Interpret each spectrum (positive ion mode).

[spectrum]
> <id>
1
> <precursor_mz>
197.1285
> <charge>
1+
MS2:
80.0505 4;
82.0654 3;
84.0809 20 = C5H10N+;
105.0339 15 = C7H5O+ (loss of C3H12N2O);
106.0647 7 = C7H8N+ (loss of C3H9NO2);
117.0701 3;
118.0645 3;
119.0714 5;
121.0293 3;
132.0815 3;
134.0964 100 = C9H12N+ (loss of CH5NO2);
135.0995 10
Annotation: Ion formula C10H17N2O2+; adduct and structure open. RT = 101 s

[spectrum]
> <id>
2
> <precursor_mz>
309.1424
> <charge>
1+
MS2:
114.0655 4;
123.0533 5 = C4H8N2NaO+;
151.0476 21 = C5H8N2NaO2+;
152.0315 20 = C5H7NNaO3+;
162.0881 6 = C8H13NNaO+;
169.0569 11;
175.0873 4 = C10H11N2O+;
181.0844 18 = C8H14NaO3+;
182.0821 3 = C9H12NO3+;
252.1627 3;
263.1367 4 = C12H20N2NaO3+ (loss of CH2O2);
264.1211 15 = C12H19NNaO4+ (loss of CH3NO);
292.1156 25 = C13H19NNaO5+ (loss of NH3);
309.1426 100 = C13H22N2NaO5+ (precursor)
Annotation: C13H22N2NaO5+; most likely C13H22N2O5 as [M+Na]+. No structure assigned. RT = 103 s.
Chance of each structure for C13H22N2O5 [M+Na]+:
  0.11 CC(=O)CCCCCC(=O)NC(CCC(N)=O)C(=O)O (in silico)
  0.04 NC(=O)CCC(NC(=O)CCCCCCC=O)C(=O)O (in silico)
  0.85 none of these

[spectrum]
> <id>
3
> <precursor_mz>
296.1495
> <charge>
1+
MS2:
85.0287 100 = C4H5O2+;
86.0344 7;
107.0490 49 = C7H7O+;
114.0658 7;
120.0807 29 = C8H10N+;
121.0827 6;
130.0519 6;
137.0597 23 = C8H9O2+;
144.1016 13 = C7H14NO2+;
166.0859 7 = C9H12NO2+;
186.0932 8;
237.0769 8;
248.1318 9;
296.1495 16 = C15H22NO5+ (precursor)
Annotation: Ion formula C15H22NO5+; adduct and structure open. RT = 96 s.
Chance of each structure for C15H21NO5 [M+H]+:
  0.18 4-hydroxyphenylacetoylcarnitine, C[N+](C)(C)CC(CC(=O)[O-])OC(=O)Cc1ccc(O)cc1
  0.82 none of these

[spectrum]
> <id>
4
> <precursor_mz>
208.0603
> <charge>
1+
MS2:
116.0496 15 = C8H6N+ (loss of C2H4O4);
134.0603 14 = C8H8NO+ (loss of C2H2O3);
144.0441 28 = C9H6NO+ (loss of CH2O2 + H2O);
148.0389 8 = C8H6NO2+ (loss of C2H4O2);
162.0549 100 = C9H8NO2+ (loss of CH2O2);
163.0581 10
Annotation: C10H10NO4+; most likely C10H9NO4 as [M+H]+. No structure assigned. Likely class: Indoles and derivatives. RT = 107 s.
Chance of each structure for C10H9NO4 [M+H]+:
  0.14 2-(7-hydroxy-2-oxo-1,3-dihydroindol-3-yl)acetic acid, O=C(O)CC1C(=O)Nc2c(O)cccc21
  0.05 2-(6-hydroxy-2-oxo-1,3-dihydroindol-3-yl)acetic acid, O=C(O)CC1C(=O)Nc2cc(O)ccc21
  0.03 2-(5-hydroxy-2-oxo-1,3-dihydroindol-3-yl)acetic acid, O=C(O)CC1C(=O)Nc2ccc(O)cc21 (in silico)
  0.78 none of these

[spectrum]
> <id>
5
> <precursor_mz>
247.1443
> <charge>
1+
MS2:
115.0543 3;
117.0681 3;
118.0651 43 = C8H8N+;
119.0682 4;
142.0650 7 = C10H8N+;
143.0726 12 = C10H9N+•;
144.0806 29 = C10H10N+;
146.0600 100 = C9H8NO+;
147.0632 9;
170.0604 12 = C11H8NO+ (loss of C3H11NO);
188.0705 34 = C11H10NO2+ (loss of C3H9N);
189.0731 4
Annotation: Ion formula C14H19N2O2+; adduct and structure open. RT = 91 s

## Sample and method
Species: Homo sapiens
Instrument: maXis
Study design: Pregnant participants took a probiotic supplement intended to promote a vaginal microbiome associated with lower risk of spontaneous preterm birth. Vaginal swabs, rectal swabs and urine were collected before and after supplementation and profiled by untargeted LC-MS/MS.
Sample: clinical group: pregnant; material: urine; treatment: after probiotic supplement; method: C18 RP-UHPLC, positive, Bruker maXis Impact
Dataset: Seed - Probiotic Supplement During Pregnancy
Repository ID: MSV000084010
